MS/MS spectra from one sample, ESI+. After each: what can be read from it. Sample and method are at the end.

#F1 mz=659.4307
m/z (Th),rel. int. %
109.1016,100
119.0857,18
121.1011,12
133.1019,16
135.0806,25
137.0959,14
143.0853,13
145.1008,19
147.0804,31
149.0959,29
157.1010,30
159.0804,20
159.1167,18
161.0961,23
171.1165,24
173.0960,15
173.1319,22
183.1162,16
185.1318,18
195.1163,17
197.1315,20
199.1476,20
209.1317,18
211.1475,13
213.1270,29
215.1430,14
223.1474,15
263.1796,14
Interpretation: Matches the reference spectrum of Fucoxanthin. Formula C42H58O6, ion [M+H]+, structure CC(=O)OC1CC(C)(C)C(=C=CC(C)=CC=CC(C)=CC=CC=C(C)C=CC=C(C)C(=O)CC23OC2(C)CC(O)CC3(C)C)C(C)(O)C1. Retention 502 s.
Annotated peaks: 109.1016: C8H13+; 119.0857: C9H11+; 121.1011: C9H13+; 133.1019: C10H13+; 135.0806: C9H11O+; 137.0959: C9H13O+; 143.0853: C11H11+; 145.1008: C11H13+; 147.0804: C10H11O+; 149.0959: C10H13O+; 157.1010: C12H13+; 159.0804: C11H11O+; 159.1167: C12H15+; 161.0961: C11H13O+; 171.1165: C13H15+; 173.0960: C12H13O+; 173.1319: C13H17+; 183.1162: C14H15+; 185.1318: C14H17+; 195.1163: C15H15+; 199.1476: C15H19+; 209.1317: C16H17+; 211.1475: C16H19+; 213.1270: C15H17O+; 215.1430: C15H19O+; 223.1474: C17H19+; 263.1796: C20H23+

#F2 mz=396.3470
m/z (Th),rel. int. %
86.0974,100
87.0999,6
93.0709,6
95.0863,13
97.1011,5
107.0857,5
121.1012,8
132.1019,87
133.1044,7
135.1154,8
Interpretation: [M+H]+ of FA 18:1 amide of leucine, C24H45NO3; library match, given at the level the spectrum supports. Double-bond position and branching are not determined. Retention 507 s.
Annotated peaks: 86.0974: C5H12N+; 93.0709: C7H9+; 95.0863: C7H11+; 97.1011: C7H13+; 107.0857: C8H11+; 121.1012: C9H13+; 132.1019: C6H14NO2+

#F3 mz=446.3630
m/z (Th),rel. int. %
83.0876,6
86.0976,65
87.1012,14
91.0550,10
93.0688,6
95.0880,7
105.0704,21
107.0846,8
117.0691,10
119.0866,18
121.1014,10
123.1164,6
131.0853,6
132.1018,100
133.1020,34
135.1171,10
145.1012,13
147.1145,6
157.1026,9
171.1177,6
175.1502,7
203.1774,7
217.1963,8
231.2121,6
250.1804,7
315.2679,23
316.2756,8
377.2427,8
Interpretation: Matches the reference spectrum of FA 22:4 amide of leucine: C28H47NO3, ion [M+H]+. The chain is known only by its carbons and double bonds. Retention 509 s.
Annotated peaks: 91.0550: C7H7+; 105.0704: C8H9+; 107.0846: C8H11+; 117.0691: C9H9+; 119.0866: C9H11+; 121.1014: C9H13+; 131.0853: C10H11+; 132.1018: C6H14NO2+; 133.1020: C10H13+; 135.1171: C10H15+; 145.1012: C11H13+; 171.1177: C13H15+; 315.2679: C22H35O+

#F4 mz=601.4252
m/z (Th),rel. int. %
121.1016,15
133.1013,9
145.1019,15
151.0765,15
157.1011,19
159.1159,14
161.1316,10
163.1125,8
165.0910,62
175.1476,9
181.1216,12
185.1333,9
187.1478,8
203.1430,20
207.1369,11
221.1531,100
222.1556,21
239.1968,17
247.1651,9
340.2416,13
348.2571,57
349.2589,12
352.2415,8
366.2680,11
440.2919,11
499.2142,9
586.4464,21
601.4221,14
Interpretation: The ion is C40H57O4+. Likely class: Prenol lipids. (p = 0.90). Retention 532 s.
Annotated peaks: 121.1016: C9H13+; 133.1013: C10H13+; 145.1019: C11H13+; 157.1011: C12H13+; 161.1316: C12H17+; 163.1125: C11H15O+; 165.0910: C10H13O2+; 175.1476: C13H19+; 181.1216: C11H17O2+; 185.1333: C14H17+; 187.1478: C14H19+; 203.1430: C14H19O+; 221.1531: C14H21O2+; 440.2919: C28H40O4+•; 601.4221: C40H57O4+ (precursor)

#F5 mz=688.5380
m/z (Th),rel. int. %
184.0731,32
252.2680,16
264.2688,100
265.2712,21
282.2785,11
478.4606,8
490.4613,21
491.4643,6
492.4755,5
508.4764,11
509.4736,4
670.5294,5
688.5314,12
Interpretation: No confident match or formula. Retention 548 s.

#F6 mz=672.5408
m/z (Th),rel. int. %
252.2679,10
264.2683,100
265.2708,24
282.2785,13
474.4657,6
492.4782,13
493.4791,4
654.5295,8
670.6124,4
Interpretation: HexCer 18:1;O2/14:0, C38H73NO8, [M+H]+; hexosylceramide by its class-specific fragments. Retention 561 s.
Annotated peaks: 252.2679: C17H34N+; 264.2683: C18H34N+; 282.2785: C18H36NO+; 474.4657: C32H60NO+; 492.4782: C32H62NO2+; 654.5295: C38H72NO7+ (loss of H2O)

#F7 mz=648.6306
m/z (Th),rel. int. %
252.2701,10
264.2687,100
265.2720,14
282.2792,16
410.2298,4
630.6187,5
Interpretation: ceramide; Cer 18:1;O2/24:1; C42H81NO3; [M+H]+. Retention 568 s.
Annotated peaks: 264.2687: C18H34N+; 282.2792: C18H36NO+; 630.6187: C42H80NO2+ (loss of H2O)

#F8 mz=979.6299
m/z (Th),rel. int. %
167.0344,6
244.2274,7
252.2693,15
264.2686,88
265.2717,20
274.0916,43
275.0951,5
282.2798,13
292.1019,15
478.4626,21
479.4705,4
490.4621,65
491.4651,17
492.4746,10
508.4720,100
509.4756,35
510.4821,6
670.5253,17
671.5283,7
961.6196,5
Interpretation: C49H91N2O17+; most likely C49H90N2O17 as [M+H]+. No structure assigned. Likely class: Sphingolipids. (p = 0.91). Retention 583 s.
Annotated peaks: 167.0344: C8H7O4+; 244.2274: C14H30NO2+; 252.2693: C17H34N+; 264.2686: C18H34N+; 274.0916: C11H16NO7+; 282.2798: C18H36NO+; 292.1019: C11H18NO8+; 478.4626: C31H60NO2+; 490.4621: C32H60NO2+; 508.4720: C32H62NO3+; 670.5253: C38H72NO8+; 961.6196: C49H89N2O16+ (loss of H2O)

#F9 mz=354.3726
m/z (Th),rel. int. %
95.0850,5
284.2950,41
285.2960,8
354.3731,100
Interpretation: The ion is C23H48NO+. (p = 0.95). Retention 587 s.
Structure candidates for C23H47NO [M+H]+, most likely first: N-pentan-3-yloctadecanamide, CCCCCCCCCCCCCCCCCC(=O)NC(CC)CC, p=13%; N-(3-methylbutan-2-yl)octadecanamide, CCCCCCCCCCCCCCCCCC(=O)NC(C)C(C)C, p=5%; amylamine-C18:0, CCCCCCCCCCCCCCCCCC(=O)NCCCCC, p=4%; N-(2-methylbutan-2-yl)octadecanamide, CCCCCCCCCCCCCCCCCC(=O)NC(C)(C)CC, p=3%; not listed, p=75%
Annotated peaks: 95.0850: C7H11+; 284.2950: C18H38NO+ (loss of C5H10); 354.3731: C23H48NO+ (precursor)

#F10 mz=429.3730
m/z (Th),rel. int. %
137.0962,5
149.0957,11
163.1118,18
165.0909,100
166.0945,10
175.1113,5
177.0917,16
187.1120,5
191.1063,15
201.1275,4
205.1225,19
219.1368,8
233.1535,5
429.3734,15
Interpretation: C29H49O2+; most likely C29H48O2 as [M+H]+. No structure assigned. Likely class: Prenol lipids. (p = 0.73). Retention 613 s.
Structure candidates for C29H48O2 [M+H]+, most likely first: C=C(C)CCCC(C)CCCC(C)CCCC1(C)CCc2c(C)c(O)c(C)c(C)c2O1, p=30%; C=C(C)C(CCC(C)CCCC(C)C)CCC1(C)CCc2c(C)c(O)c(C)c(C)c2O1, p=3%; not listed, p=67%
Annotated peaks: 137.0962: C9H13O+; 149.0957: C10H13O+; 163.1118: C11H15O+; 165.0909: C10H13O2+; 175.1113: C12H15O+; 177.0917: C11H13O2+; 187.1120: C13H15O+; 191.1063: C12H15O2+; 201.1275: C14H17O+; 205.1225: C13H17O2+; 233.1535: C15H21O2+; 429.3734: C29H49O2+ (precursor)

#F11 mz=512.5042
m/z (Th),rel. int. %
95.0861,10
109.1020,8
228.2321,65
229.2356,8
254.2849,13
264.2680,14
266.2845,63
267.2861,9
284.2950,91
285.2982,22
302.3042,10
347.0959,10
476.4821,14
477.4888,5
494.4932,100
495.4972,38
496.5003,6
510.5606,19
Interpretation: Tentative: Cer 32:0;O2 (C32H65NO3, [M+H]+). Compound class: ceramide. Retention 639 s.
Annotated peaks: 95.0861: C7H11+; 109.1020: C8H13+; 228.2321: C14H30NO+; 254.2849: C17H36N+; 266.2845: C18H36N+; 284.2950: C18H38NO+; 476.4821: C32H62NO+ (loss of 2 H2O); 494.4932: C32H64NO2+ (loss of H2O)

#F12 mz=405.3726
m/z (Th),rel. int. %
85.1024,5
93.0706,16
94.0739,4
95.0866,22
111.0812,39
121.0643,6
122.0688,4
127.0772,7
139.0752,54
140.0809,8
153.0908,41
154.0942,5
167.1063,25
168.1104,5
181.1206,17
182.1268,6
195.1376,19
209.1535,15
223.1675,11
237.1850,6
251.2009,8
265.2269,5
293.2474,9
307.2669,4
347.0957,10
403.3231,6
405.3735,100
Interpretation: No confident match or formula. Retention 642 s.

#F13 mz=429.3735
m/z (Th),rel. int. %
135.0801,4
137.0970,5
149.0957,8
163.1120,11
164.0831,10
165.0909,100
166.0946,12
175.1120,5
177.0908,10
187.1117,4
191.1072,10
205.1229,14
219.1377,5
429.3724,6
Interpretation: The ion is C29H49O2+. Likely class: Prenol lipids. (p = 0.98). Retention 649 s.
Structure candidates for C29H48O2 [M+H]+, most likely first: Cc1c(C)c2c(c(C)c1O)CCC(C)(C=CCC(C)CCCC(C)CCCC(C)C)O2, p=26%; not listed, p=74%
Annotated peaks: 135.0801: C9H11O+; 137.0970: C9H13O+; 149.0957: C10H13O+; 163.1120: C11H15O+; 165.0909: C10H13O2+; 175.1120: C12H15O+; 177.0908: C11H13O2+; 187.1117: C13H15O+; 191.1072: C12H15O2+; 205.1229: C13H17O2+; 219.1377: C14H19O2+; 429.3724: C29H49O2+ (precursor)

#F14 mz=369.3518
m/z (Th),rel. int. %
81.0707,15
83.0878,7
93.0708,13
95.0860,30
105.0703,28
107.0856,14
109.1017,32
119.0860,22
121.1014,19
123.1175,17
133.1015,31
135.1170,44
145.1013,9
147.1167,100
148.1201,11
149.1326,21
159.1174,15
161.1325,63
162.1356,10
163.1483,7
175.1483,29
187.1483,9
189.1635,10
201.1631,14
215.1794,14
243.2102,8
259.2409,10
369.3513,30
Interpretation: The ion is C27H45+. Likely class: Steroids and steroid derivatives. (p = 1.00). Retention 654 s.
Annotated peaks: 81.0707: C6H9+; 93.0708: C7H9+; 95.0860: C7H11+; 105.0703: C8H9+; 107.0856: C8H11+; 109.1017: C8H13+; 119.0860: C9H11+; 121.1014: C9H13+; 123.1175: C9H15+; 133.1015: C10H13+; 135.1170: C10H15+; 145.1013: C11H13+; 147.1167: C11H15+; 149.1326: C11H17+; 159.1174: C12H15+; 161.1325: C12H17+; 163.1483: C12H19+; 175.1483: C13H19+; 187.1483: C14H19+; 189.1635: C14H21+; 201.1631: C15H21+; 215.1794: C16H23+; 243.2102: C18H27+; 369.3513: C27H45+ (precursor)

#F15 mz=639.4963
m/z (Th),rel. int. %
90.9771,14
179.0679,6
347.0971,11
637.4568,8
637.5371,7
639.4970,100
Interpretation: No confident match or formula. Retention 684 s.

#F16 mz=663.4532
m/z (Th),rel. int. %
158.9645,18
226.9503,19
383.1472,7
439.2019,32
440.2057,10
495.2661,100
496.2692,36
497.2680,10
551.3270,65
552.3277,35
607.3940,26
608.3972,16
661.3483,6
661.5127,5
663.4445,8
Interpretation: Level 2: Tris(2,4-di-tert-butylphenyl)phosphate | C42H63O4P | [M+H]+ | CC(C)(C)c1cc(C(C)(C)C)ccc1OP(=O)(Oc1ccc(C(C)(C)C)cc1C(C)(C)C)Oc1ccc(C(C)(C)C)cc1C(C)(C)C. Retention 694 s.
Annotated peaks: 495.2661: C30H40O4P+; 551.3270: C34H48O4P+; 608.3972: C38H57O4P+•

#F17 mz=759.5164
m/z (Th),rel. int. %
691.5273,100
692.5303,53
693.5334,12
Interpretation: Unknown. Retention 707 s.

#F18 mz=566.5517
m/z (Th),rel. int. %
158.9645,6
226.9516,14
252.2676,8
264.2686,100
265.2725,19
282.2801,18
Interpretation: Lipid: Cer 18:1;O2/18:0 (C36H71NO3, [M+H]+). Double-bond positions are not determined. Retention 718 s.
Annotated peaks: 264.2686: C18H34N+; 282.2801: C18H36NO+

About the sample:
Organism or sample type: Kyphosus vaigiensis
MS platform: maXis
Preparation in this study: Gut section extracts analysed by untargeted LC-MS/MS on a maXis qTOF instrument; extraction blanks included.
Treatment: Sargassum diet
Setting: farmed
Material: gut (foregut or midgut)
Project: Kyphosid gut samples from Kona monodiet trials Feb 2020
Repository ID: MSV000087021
